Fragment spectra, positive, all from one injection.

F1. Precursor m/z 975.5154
{"msms": {"85.0291": [0.792, "C4H5O2+"],"91.0395": [0.326, "C3H7O3+"],"95.0860": [0.689, "C7H11+"],"97.0289": [0.373, "C5H5O2+"],"107.0859": [0.423, "C8H11+"],"109.1016": [0.523, "C8H13+"],"119.0858": [0.326, "C9H11+"],"127.0393": [0.335, "C6H7O3+"],"133.1014": [0.344, "C10H13+"],"135.1170": [0.381, "C10H15+"],"141.0183": [1.000, "C6H5O4+"],"145.0497": [0.498, "C6H9O4+"],"149.1326": [0.370, "C11H17+"],"163.0601": [0.400, "C6H11O5+"],"189.1638": [0.352, "C14H21+"],"421.3465": [0.617, "C30H45O+"],"439.3572": [0.928, "C30H47O2+"],"457.3679": [0.869, "C30H49O3+"]}}
Call: The ion is C48H79O20+. RT = 613 s

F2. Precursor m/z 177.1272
{"msms": {"79.0548": [0.156, "C6H7+"],"81.0705": [0.207, "C6H9+"],"91.0547": [0.172, "C7H7+"],"93.0704": [0.292, "C7H9+"],"95.0496": [0.068, "C6H7O+"],"95.0860": [0.048, "C7H11+"],"97.0652": [0.060, "C6H9O+"],"105.0702": [0.117, "C8H9+"],"107.0859": [0.124, "C8H11+"],"117.0701": [0.167, "C9H9+"],"121.1013": [0.065, "C9H13+"],"131.0856": [0.193, "C10H11+"],"133.1013": [0.276, "C10H13+"],"135.0806": [0.058, "C9H11O+"],"135.1168": [0.081, "C10H15+"],"149.1325": [0.151, "C11H17+"],"159.1168": [0.417, "C12H15+"],"177.1274": [1.000, "precursor"]}}
Call: The ion is C12H17O+. RT = 594 s

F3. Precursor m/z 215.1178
{"msms": {"70.0659": [0.025, "C4H8N+"],"80.0501": [0.031, "C5H6N+"],"86.0969": 0.009,"101.0351": 0.028,"105.0701": [0.011, "C8H9+"],"107.0495": [0.015, "C7H7O+"],"121.0289": 0.011,"121.0763": [0.115, "C7H9N2+"],"139.0866": [0.183, "C7H11N2O+"],"144.0805": [0.013, "C10H10N+"],"145.0650": [0.014, "C10H9O+"],"151.0753": 0.010,"160.0807": 0.012,"169.0745": 0.011,"169.0969": 0.010,"199.0865": [0.010, "C12H11N2O+"],"200.0941": 0.016,"215.1180": [1.000, "precursor"]}}
Call: C13H15N2O+; most likely C13H14N2O as [M+H]+. No structure assigned. RT = 563 s.
Chance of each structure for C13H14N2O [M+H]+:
  4-[(5,6-dimethylpyrazin-2-yl)methyl]phenol, Cc1ncc(Cc2ccc(O)cc2)nc1C 0.16
  Cc1cnc(C)c(Cc2ccc(O)cc2)n1 (in silico) 0.04
  not listed 0.80

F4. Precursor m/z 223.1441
{"msms": {"82.0647": [0.273, "C5H8N+"],"128.0707": [0.067, "C6H10NO2+"],"138.1276": [0.073, "C9H16N+"],"139.0864": [0.046, "C7H11N2O+"],"167.1544": [0.282, "C10H19N2+"],"177.1027": [0.043, "C10H13N2O+"],"177.1393": [0.063, "C11H17N2+"],"181.1335": [0.076, "C10H17N2O+"],"195.1492": [1.000, "C11H19N2O+"],"223.1446": [0.601, "precursor"]}}
Call: The ion is C12H19N2O2+. Likely class: Carboxylic acids and derivatives. RT = 564 s

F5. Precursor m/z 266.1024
{"msms": {"101.0237": [0.140, "C4H5O3+"],"103.0546": [0.066, "C8H7+"],"120.0810": [1.000, "C8H10N+"],"131.0492": [0.044, "C9H7O+"],"166.0862": [0.148, "C9H12NO2+"],"202.0863": [0.237, "C12H12NO2+"],"206.0481": 0.042,"220.0967": [0.077, "C12H14NO3+"],"238.1436": 0.042,"248.0916": [0.060, "C13H14NO4+"]}}
Call: The ion is C13H16NO5+. Likely class: Carboxylic acids and derivatives. RT = 566 s

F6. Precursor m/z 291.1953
{"msms": {"79.0549": [0.479, "C6H7+"],"81.0705": [0.481, "C6H9+"],"91.0548": [0.412, "C7H7+"],"93.0704": [0.359, "C7H9+"],"95.0497": [0.884, "C6H7O+"],"95.0861": [0.470, "C7H11+"],"97.0654": [0.290, "C6H9O+"],"105.0703": [0.423, "C8H9+"],"107.0860": [0.673, "C8H11+"],"119.0858": [0.326, "C9H11+"],"131.0858": [0.257, "C10H11+"],"133.1014": [0.253, "C10H13+"],"145.1015": [0.244, "C11H13+"],"149.0963": [0.308, "C10H13O+"],"151.1119": 0.269,"163.1120": [0.399, "C11H15O+"],"233.0809": 0.620,"275.2007": 1.000}}
Call: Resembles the [M+H-H2O]+ spectrum of FA 18:3;O2 (m/z 293.2111); the precursor differs by -H2. Ion formula C18H27O3+. Treat the relationship as a lead only. RT = 610 s

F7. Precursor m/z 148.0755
{"msms": {"84.0449": [0.041, "C4H6NO+"],"93.0704": [0.084, "C7H9+"],"103.0546": [0.378, "C8H7+"],"105.0703": [0.170, "C8H9+"],"120.0810": [1.000, "C8H10N+"],"130.0652": [0.059, "C9H8N+"],"148.0756": [0.054, "precursor"]}}
Call: The ion is C9H10NO+. RT = 569 s

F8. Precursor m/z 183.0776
{"msms": {"98.9846": [1.000, "H4O4P+"],"123.0807": 0.043,"127.0157": [0.264, "C2H8O4P+"],"139.0866": 0.210,"155.0468": [0.084, "C4H12O4P+"],"183.0776": [0.064, "precursor"]}}
Call: Best structure, with high confidence: Triethyl phosphate, CCOP(=O)(OCC)OCC (C6H15O4P, [M+H]+). Likely class: Organic phosphoric acids and derivatives. RT = 557 s.
Chance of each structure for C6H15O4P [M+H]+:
  Triethyl phosphate, CCOP(=O)(OCC)OCC 0.96
  not listed 0.04

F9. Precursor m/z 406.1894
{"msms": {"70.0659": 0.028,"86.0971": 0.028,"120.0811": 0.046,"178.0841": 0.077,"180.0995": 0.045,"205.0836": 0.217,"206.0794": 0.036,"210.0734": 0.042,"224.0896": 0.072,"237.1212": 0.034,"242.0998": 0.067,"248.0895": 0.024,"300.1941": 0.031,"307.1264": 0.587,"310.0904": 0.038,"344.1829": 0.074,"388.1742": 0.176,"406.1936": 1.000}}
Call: Unknown. RT = 592 s

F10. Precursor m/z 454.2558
{"msms": {"70.0659": [0.068, "C4H8N+"],"86.0970": [0.365, "C5H12N+"],"104.1074": [1.000, "C5H14NO+"],"114.0917": [0.072, "C6H12NO+"],"125.0001": [0.170, "C2H6O4P+"],"184.0735": [0.987, "C5H15NO4P+"],"436.2465": [0.119, "C20H39NO7P+"],"454.2594": [0.250, "precursor"]}}
Call: C20H41NO8P+; most likely C20H40NO8P as [M+H]+. No structure assigned. RT = 540 s

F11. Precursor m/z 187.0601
{"msms": {"70.0658": 0.047,"71.0498": [0.067, "C4H7O+"],"81.0341": [1.000, "C5H5O+"],"85.0290": [0.368, "C4H5O2+"],"97.0289": [0.370, "C5H5O2+"],"99.0445": [0.163, "C5H7O2+"],"109.0288": [0.441, "C6H5O2+"],"127.0392": [0.295, "C6H7O3+"],"131.0858": 0.042,"145.1011": 0.073,"187.0603": [0.245, "precursor"]}}
Call: The ion is C8H11O5+. RT = 578 s.
Chance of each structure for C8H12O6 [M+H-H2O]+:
  CC(=O)OC1C2OCC(O2)C(O)C1O 0.20
  CC(=O)OC1C(O)C2COC(O2)C1O 0.18
  not listed 0.62

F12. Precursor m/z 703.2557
{"msms": {"70.0659": [0.114, "C4H8N+"],"72.0816": [0.117, "C4H10N+"],"86.0971": [0.160, "C5H12N+"],"100.0763": [0.146, "C5H10NO+"],"111.0446": 0.097,"120.0814": 0.091,"137.0458": [0.056, "C5H5N4O+"],"168.0636": 0.098,"184.0735": [0.074, "C4H11FN3O4+"],"185.0425": 0.202,"284.1101": 0.159,"338.1221": 0.080,"340.1371": 0.046,"370.1480": 0.062,"398.1417": 0.236,"455.2001": 0.049,"515.2209": 0.517,"659.2625": [1.000, "C31H37F2N6O8+"]}}
Call: Formula C32H36F2N6O10 ([M+H]+), rings plus double bonds: 17. No structure assigned. RT = 605 s

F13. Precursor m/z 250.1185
{"msms": {"120.0811": [0.027, "C8H10N+"],"121.0763": [0.025, "C7H9N2+"],"123.0919": [0.402, "C7H11N2+"],"139.0867": [0.192, "C7H11N2O+"],"176.1184": [0.107, "C10H14N3+"],"204.1136": [0.346, "C11H14N3O+"],"250.1187": [1.000, "precursor"]}}
Call: The ion is C12H16N3O3+. RT = 550 s

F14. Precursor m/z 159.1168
{"msms": {"76.9335": 0.021,"79.0549": [0.047, "C6H7+"],"81.0705": [0.046, "C6H9+"],"91.0547": [0.118, "C7H7+"],"93.0704": [0.021, "C7H9+"],"105.0703": [0.118, "C8H9+"],"117.0701": [0.431, "C9H9+"],"117.9597": 0.033,"129.0700": [0.025, "C10H9+"],"131.0856": [0.524, "C10H11+"],"135.9701": 0.023,"144.0934": 0.028,"157.1012": 0.026,"159.1168": [1.000, "precursor"]}}
Call: The ion is C12H15+. RT = 595 s

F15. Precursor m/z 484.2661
{"msms": {"70.0659": [0.095, "C4H8N+"],"86.0970": [0.457, "C5H12N+"],"104.1074": [1.000, "C5H14NO+"],"120.0811": [0.087, "C8H10N+"],"125.0001": [0.162, "C2H6O4P+"],"184.0735": [0.984, "C5H15NO4P+"],"466.2569": [0.070, "C21H41NO8P+"],"484.2686": [0.265, "precursor"]}}
Call: C21H43NO9P+; most likely C21H42NO9P as [M+H]+. No structure assigned. Likely class: Glycerophospholipids. RT = 537 s

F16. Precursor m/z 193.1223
{"msms": {"79.0549": [0.244, "C6H7+"],"81.0341": [1.000, "C5H5O+"],"81.0705": [0.160, "C6H9+"],"83.0862": [0.147, "C6H11+"],"91.0548": [0.321, "C7H7+"],"93.0704": [0.276, "C7H9+"],"95.0497": [0.470, "C6H7O+"],"105.0703": [0.201, "C8H9+"],"107.0496": [0.104, "C7H7O+"],"119.0858": [0.161, "C9H11+"],"129.0701": [0.138, "C10H9+"],"131.0857": [0.133, "C10H11+"],"133.1013": [0.302, "C10H13+"],"147.0806": [0.061, "C10H11O+"],"147.1169": [0.128, "C11H15+"],"157.1013": [0.132, "C12H13+"],"175.1118": [0.139, "C12H15O+"],"193.1221": [0.201, "precursor"]}}
Call: The ion is C12H17O2+. RT = 613 s

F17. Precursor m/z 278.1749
{"msms": {"84.0450": [0.296, "C4H6NO+"],"85.0483": 0.108,"91.0548": [0.171, "C7H7+"],"105.0703": [0.142, "C8H9+"],"117.0702": [0.117, "C9H9+"],"119.0733": 0.086,"120.0811": [0.708, "C8H10N+"],"121.0844": 0.614,"130.0653": [0.065, "C9H8N+"],"140.0344": [0.079, "C6H6NO3+"],"166.0864": [0.172, "C9H12NO2+"],"167.0899": 0.256,"191.0856": 0.064,"214.1591": [0.115, "C15H20N+"],"232.1170": 0.229,"232.1696": [1.000, "C15H22NO+"],"233.1325": 0.121,"278.1753": [0.175, "precursor"]}}
Call: C16H24NO3+; most likely C16H23NO3 as [M+H]+. No structure assigned. RT = 550 s.
Chance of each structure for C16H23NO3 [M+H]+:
  2-(2,4-dimethylpentanoylamino)-3-phenylpropanoic acid, CC(C)CC(C)C(=O)NC(Cc1ccccc1)C(=O)O 0.19
  Phe-C7:0, CCCCCCC(=O)NC(Cc1ccccc1)C(=O)O 0.07
  CCC(C)C(C)C(=O)NC(Cc1ccccc1)C(=O)O 0.07
  3-phenyl-2-(2,3,3-trimethylbutanoylamino)propanoic acid, CC(C(=O)NC(Cc1ccccc1)C(=O)O)C(C)(C)C 0.04
  not listed 0.63

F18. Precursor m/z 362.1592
{"msms": {"138.0551": [0.123, "C7H8NO2+"],"170.0450": [0.042, "C7H8NO4+"],"190.1228": [0.055, "C12H16NO+"],"218.1177": [1.000, "C13H16NO2+"],"270.1488": [0.076, "C17H20NO2+"],"288.1595": [0.129, "C17H22NO3+"],"298.1437": [0.055, "C18H20NO3+"],"362.1608": [0.120, "precursor"]}}
Call: The ion is C19H24NO6+. RT = 614 s

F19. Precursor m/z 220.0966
{"msms": {"79.0548": [0.083, "C6H7+"],"91.0547": [0.109, "C7H7+"],"103.0546": [0.152, "C8H7+"],"105.0703": [0.732, "C8H9+"],"107.0495": 0.144,"120.0810": 0.135,"129.0700": [0.176, "C10H9+"],"130.0653": [0.166, "C9H8N+"],"131.0492": 0.076,"144.0808": 0.049,"146.0964": [0.201, "C10H12N+"],"156.0808": [0.222, "C11H10N+"],"174.0914": [1.000, "C11H12NO+"],"220.0968": [0.684, "precursor"]}}
Call: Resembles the [M+H]+ spectrum of 2-oxo-1,2,3,4-tetrahydroquinoline-4-carboxylic acid (O=C1CC(C(=O)O)c2ccccc2N1, m/z 192.0655); the precursor differs by +C2H4. So [M+H]+ of C12H13NO3. The formula is firmer than the structure. RT = 615 s

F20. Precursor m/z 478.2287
{"msms": {"70.0658": 0.300,"79.0548": [0.220, "C6H7+"],"81.0344": [0.203, "C5H5O+"],"85.0290": [0.629, "C4H5O2+"],"86.0968": 0.251,"87.0084": [0.217, "C3H3O3+"],"93.0706": [0.249, "C7H9+"],"97.0289": [0.553, "C5H5O2+"],"105.0187": [0.546, "C3H5O4+"],"109.0287": [0.251, "C6H5O2+"],"120.0810": 0.275,"125.0600": [0.194, "C7H9O2+"],"127.0392": [0.637, "C6H7O3+"],"135.1170": [0.898, "C10H15+"],"145.0491": [0.195, "C6H9O4+"],"152.0572": 0.276,"177.1277": [0.176, "C12H17O+"],"195.1380": [1.000, "C12H19O2+"]}}
Call: The ion is C21H36NO11+. RT = 591 s

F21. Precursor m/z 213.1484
{"msms": {"79.0549": [0.347, "C6H7+"],"81.0705": [1.000, "C6H9+"],"83.0861": [0.224, "C6H11+"],"91.0548": [0.236, "C7H7+"],"93.0704": [0.649, "C7H9+"],"95.0860": [0.290, "C7H11+"],"97.0652": [0.144, "C6H9O+"],"107.0859": [0.359, "C8H11+"],"111.0808": [0.089, "C7H11O+"],"117.0701": [0.117, "C9H9+"],"121.1014": [0.175, "C9H13+"],"131.0856": [0.146, "C10H11+"],"133.1013": [0.225, "C10H13+"],"135.1169": [0.217, "C10H15+"],"149.1325": [0.419, "C11H17+"],"159.1169": [0.201, "C12H15+"],"177.1275": [0.086, "C12H17O+"],"195.1380": [0.109, "C12H19O2+"]}}
Call: The ion is C12H21O3+. RT = 593 s

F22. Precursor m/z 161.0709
{"msms": {"105.0703": [0.046, "C8H9+"],"106.0655": [0.405, "C7H8N+"],"132.0683": [0.136, "C8H8N2+•"],"133.0761": [0.786, "C8H9N2+"],"161.0709": [1.000, "precursor"]}}
Call: C9H9N2O+; most likely C9H8N2O as [M+H]+. No structure assigned. RT = 546 s.
Chance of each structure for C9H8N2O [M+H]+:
  N-(1H-indol-3-yl)formamide, O=CNc1c[nH]c2ccccc12 0.20
  4-(1,3-oxazol-5-yl)aniline, Nc1ccc(-c2cnco2)cc1 0.04
  not listed 0.76

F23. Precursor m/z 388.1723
{"msms": {"70.0660": [0.036, "C4H8N+"],"72.0816": [0.047, "C4H10N+"],"86.0970": [0.091, "C5H12N+"],"105.0700": [0.059, "C8H9+"],"120.0815": [0.038, "C8H10N+"],"215.0686": [0.034, "C11H12NaO3+"],"224.0893": [0.069, "C9H15NNaO4+"],"234.1133": [0.034, "C13H16NO3+"],"248.0894": [0.501, "C11H15NNaO4+"],"256.0940": [0.099, "C13H15NNaO3+"],"264.0836": 0.062,"292.0791": [0.096, "C12H15NNaO6+"],"310.0898": 0.705,"326.1726": [0.756, "C18H25NNaO3+"],"342.1681": [0.105, "C18H25NNaO4+"],"352.1518": 0.053,"370.1624": [0.189, "C19H25NNaO5+"],"388.1741": [1.000, "precursor"]}}
Call: C19H27NNaO6+; most likely C19H27NO6 as [M+Na]+. No structure assigned. RT = 615 s.
Chance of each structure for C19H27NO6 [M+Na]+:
  Harzianic acid, CCCC=CC=CC(O)=C1C(=O)C(CC(O)(C(=O)O)C(C)C)N(C)C1=O 0.44
  CCCC=CC=CC(O)=C1C(=O)NC(CC(O)(C(=O)O)C(C)CC)C1=O (in silico) 0.03
  not listed 0.53

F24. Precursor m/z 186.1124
{"msms": {"70.0294": [0.083, "C3H4NO+"],"72.0451": [0.131, "C3H6NO+"],"73.0655": [0.053, "C4H9O+"],"84.0450": [0.086, "C4H6NO+"],"84.0814": [0.190, "C5H10N+"],"85.0290": [0.047, "C4H5O2+"],"86.0970": [0.073, "C5H12N+"],"112.1124": [0.046, "C7H14N+"],"114.0553": [0.073, "C5H8NO2+"],"122.0967": [0.096, "C8H12N+"],"140.1070": [1.000, "C8H14NO+"],"186.1125": [0.406, "precursor"]}}
Call: The ion is C9H16NO3+. Likely class: Carboxylic acids and derivatives. RT = 562 s

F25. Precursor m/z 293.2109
{"msms": {"79.0549": [0.253, "C6H7+"],"81.0705": [0.458, "C6H9+"],"91.0548": [0.222, "C7H7+"],"93.0704": [0.266, "C7H9+"],"95.0860": [0.268, "C7H11+"],"105.0703": [0.297, "C8H9+"],"107.0859": [0.408, "C8H11+"],"109.1015": [0.153, "C8H13+"],"119.0858": [0.238, "C9H11+"],"121.1014": [0.176, "C9H13+"],"125.0963": [0.143, "C8H13O+"],"133.1013": [0.240, "C10H13+"],"145.1012": [0.162, "C11H13+"],"147.1169": [0.184, "C11H15+"],"149.0962": [0.176, "C10H13O+"],"257.1900": [0.150, "C18H25O+"],"275.2005": [1.000, "C18H27O2+"],"293.2107": [0.363, "precursor"]}}
Call: The ion is C18H29O3+. Likely class: Fatty Acyls. RT = 581 s

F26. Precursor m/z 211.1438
{"msms": {"70.0658": [0.500, "C4H8N+"],"86.0970": [0.656, "C5H12N+"],"98.0605": [0.278, "C5H8NO+"],"114.0916": [0.070, "C6H12NO+"],"137.1075": 0.037,"138.1278": [0.111, "C9H16N+"],"154.0737": 0.029,"155.1542": [0.051, "C9H19N2+"],"165.1023": 0.051,"167.1181": 0.031,"183.1132": 0.048,"183.1493": [0.148, "C10H19N2O+"],"211.1442": [1.000, "precursor"]}}
Call: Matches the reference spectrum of Cyclo(proline-leucine). Formula C11H18N2O2, ion [M+H]+, structure CC(C)CC1NC(=O)C2CCCN2C1=O. No standard was run, so an isomer is possible. RT = 573 s

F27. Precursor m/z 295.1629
{"msms": {"81.0705": [0.011, "C6H9+"],"84.0450": [0.020, "C4H6NO+"],"86.0970": [0.025, "C5H12N+"],"120.0811": [0.157, "C8H10N+"],"136.0759": [0.011, "C8H10NO+"],"136.0869": 0.023,"140.0683": [0.050, "C5H11NNaO2+"],"153.0410": 0.014,"154.0839": [0.059, "C6H13NNaO2+"],"164.0819": 0.012,"166.0862": [0.028, "C9H12NO2+"],"182.0789": [0.266, "C7H13NNaO3+"],"192.1015": [0.038, "C11H14NO2+"],"196.0582": [0.018, "C7H11NNaO4+"],"196.0945": [0.187, "C8H15NNaO3+"],"197.0930": [0.011, "C9H13N2O3+"],"235.0597": 0.021,"295.1629": [1.000, "precursor"]}}
Call: C13H24N2NaO4+; most likely C13H24N2O4 as [M+Na]+. No structure assigned. Likely class: Carboxylic acids and derivatives. RT = 549 s

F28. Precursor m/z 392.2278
{"msms": {"70.0659": 0.041,"79.0549": [0.164, "C6H7+"],"85.0290": [0.189, "C4H5O2+"],"86.0971": 0.063,"93.0704": [0.180, "C7H9+"],"107.0859": [0.080, "C8H11+"],"125.0599": [0.176, "C7H9O2+"],"127.0393": [0.049, "C6H7O3+"],"133.1013": [0.105, "C10H13+"],"135.1169": [1.000, "C10H15+"],"139.0755": [0.120, "C8H11O2+"],"145.0496": [0.041, "C6H9O4+"],"149.0232": [0.041, "C8H5O3+"],"149.1326": [0.096, "C11H17+"],"153.1277": [0.044, "C10H17O+"],"177.1275": [0.185, "C12H17O+"],"195.1381": [0.760, "C12H19O2+"]}}
Call: The ion is C18H34NO8+. Likely class: Fatty Acyls. RT = 535 s

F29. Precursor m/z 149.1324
{"msms": {"79.0549": [0.232, "C6H7+"],"81.0705": [0.576, "C6H9+"],"83.0861": [0.039, "C6H11+"],"91.0547": [0.052, "C7H7+"],"93.0704": [0.525, "C7H9+"],"95.0496": 0.024,"95.0860": [0.080, "C7H11+"],"107.0859": [0.472, "C8H11+"],"121.1014": [0.191, "C9H13+"],"131.0492": 0.029,"149.1325": [1.000, "precursor"]}}
Call: The ion is C11H17+. RT = 593 s

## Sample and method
Acquired on: Q Exactive
Sample: run type: medium control; extract: PBS; medium: SY
Dataset: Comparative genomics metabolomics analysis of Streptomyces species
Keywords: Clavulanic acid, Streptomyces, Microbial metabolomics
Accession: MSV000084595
